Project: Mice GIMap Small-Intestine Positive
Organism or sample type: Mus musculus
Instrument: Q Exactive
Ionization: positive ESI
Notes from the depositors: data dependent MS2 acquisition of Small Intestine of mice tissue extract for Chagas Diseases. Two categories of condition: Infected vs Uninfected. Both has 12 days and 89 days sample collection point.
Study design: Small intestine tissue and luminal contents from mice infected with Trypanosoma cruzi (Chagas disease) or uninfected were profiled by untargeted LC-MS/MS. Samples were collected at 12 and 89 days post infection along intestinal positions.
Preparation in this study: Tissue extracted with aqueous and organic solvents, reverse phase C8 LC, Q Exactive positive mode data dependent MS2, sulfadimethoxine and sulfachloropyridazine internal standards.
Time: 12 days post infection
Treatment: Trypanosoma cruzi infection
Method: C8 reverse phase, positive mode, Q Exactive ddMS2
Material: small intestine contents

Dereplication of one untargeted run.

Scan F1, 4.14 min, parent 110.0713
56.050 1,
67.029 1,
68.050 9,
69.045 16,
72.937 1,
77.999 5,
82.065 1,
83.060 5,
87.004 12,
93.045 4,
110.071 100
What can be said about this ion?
Composition C5H8N3+; not identified further.
Fragment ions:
  110.071 precursor
  93.045 C5H5N2+ loss of NH3
  83.060 C4H7N2+ loss of HCN
  69.045 C3H5N2+ loss of C2H3N
  68.050 C4H6N+ loss of CH2N2
  67.029 C3H3N2+ loss of C2H5N
  56.050 C3H6N+ loss of C2H2N2

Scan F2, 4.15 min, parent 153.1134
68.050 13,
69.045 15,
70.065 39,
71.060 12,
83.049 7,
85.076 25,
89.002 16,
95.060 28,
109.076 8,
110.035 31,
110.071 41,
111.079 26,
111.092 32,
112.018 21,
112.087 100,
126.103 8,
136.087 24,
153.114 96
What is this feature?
Composition C7H13N4+; not identified further.
Fragment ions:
  153.114 precursor
  136.087 C7H10N3+ loss of NH3
  126.103 C6H12N3+ loss of HCN
  112.087 C5H10N3+ loss of C2H3N
  111.092 C6H11N2+ loss of CH2N2
  110.071 C5H8N3+ loss of C2H5N
  109.076 C6H9N2+ loss of CH4N2
  95.060 C5H7N2+ loss of C2H6N2
  85.076 C4H9N2+ loss of C3H4N2
  71.060 C3H7N2+ loss of C4H6N2
  70.065 C4H8N+ loss of C3H5N3
  69.045 C3H5N2+ loss of C4H8N2
  68.050 C4H6N+ loss of C3H7N3

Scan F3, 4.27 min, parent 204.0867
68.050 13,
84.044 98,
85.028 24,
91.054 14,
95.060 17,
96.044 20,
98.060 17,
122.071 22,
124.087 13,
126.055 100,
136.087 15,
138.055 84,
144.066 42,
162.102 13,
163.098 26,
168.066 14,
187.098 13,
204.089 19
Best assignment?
Composition C8H14NO5+; not identified further.
Fragment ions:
  204.089 precursor
  168.066 C8H10NO3+ loss of 2 H2O
  144.066 C6H10NO3+ loss of C2H4O2
  138.055 C7H8NO2+ loss of CH6O3
  126.055 C6H8NO2+ loss of C2H6O3
  98.060 C5H8NO+
  96.044 C5H6NO+
  91.054 C7H7+
  85.028 C4H5O2+
  84.044 C4H6NO+
  68.050 C4H6N+
Structure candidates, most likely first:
  N-acetylglucosamine, CC(=O)NC1C(O)OC(CO)C(O)C1O as [M+H-H2O]+: 0.11
  N-Acetyl-D-Mannosamine, CC(=O)NC(C=O)C(O)C(O)C(O)CO as [M+H-H2O]+: 0.08
  CC(=O)NC1C2OCC(O)C(O2)C1O as [M+H]+: 0.06
  CC1=NC2C(O1)OC(CO)C(O)C2O as [M+H]+: 0.05
  none of these: 0.70

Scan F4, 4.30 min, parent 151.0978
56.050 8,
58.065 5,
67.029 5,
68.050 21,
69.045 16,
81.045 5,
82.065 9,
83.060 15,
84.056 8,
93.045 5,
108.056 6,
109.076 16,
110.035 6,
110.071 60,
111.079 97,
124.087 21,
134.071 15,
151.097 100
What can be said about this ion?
Composition C7H11N4+; not identified further.
Fragment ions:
  151.097 precursor
  134.071 C7H8N3+ loss of NH3
  124.087 C6H10N3+ loss of HCN
  110.071 C5H8N3+ loss of C2H3N
  109.076 C6H9N2+ loss of CH2N2
  108.056 C5H6N3+ loss of C2H5N
  93.045 C5H5N2+ loss of C2H6N2
  84.056 C3H6N3+ loss of C4H5N
  83.060 C4H7N2+ loss of C3H4N2
  82.065 C5H8N+ loss of C2H3N3
  81.045 C4H5N2+ loss of C3H6N2
  69.045 C3H5N2+ loss of C4H6N2
  68.050 C4H6N+ loss of C3H5N3
  67.029 C3H3N2+ loss of C4H8N2
  58.065 C3H8N+ loss of C4H3N3
  56.050 C3H6N+ loss of C4H5N3

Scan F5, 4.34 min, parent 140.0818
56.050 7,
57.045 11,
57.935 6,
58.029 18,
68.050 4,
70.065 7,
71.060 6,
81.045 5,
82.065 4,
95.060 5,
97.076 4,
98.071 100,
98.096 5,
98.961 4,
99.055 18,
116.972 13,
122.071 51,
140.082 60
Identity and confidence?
C6H10N3O+; most likely C6H9N3O as [M+H]+. No structure assigned.
Fragment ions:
  140.082 precursor
  122.071 C6H8N3+ loss of H2O
  99.055 C4H7N2O+ loss of C2H3N
  98.071 C4H8N3+ loss of C2H2O
  95.060 C5H7N2+ loss of CH3NO
  82.065 C5H8N+ loss of CH2N2O
  81.045 C4H5N2+ loss of C2H5NO
  71.060 C3H7N2+ loss of C3H3NO
  70.065 C4H8N+ loss of C2H2N2O
  58.029 C2H4NO+ loss of C4H6N2
  57.045 C2H5N2+ loss of C4H5NO
  56.050 C3H6N+ loss of C3H4N2O
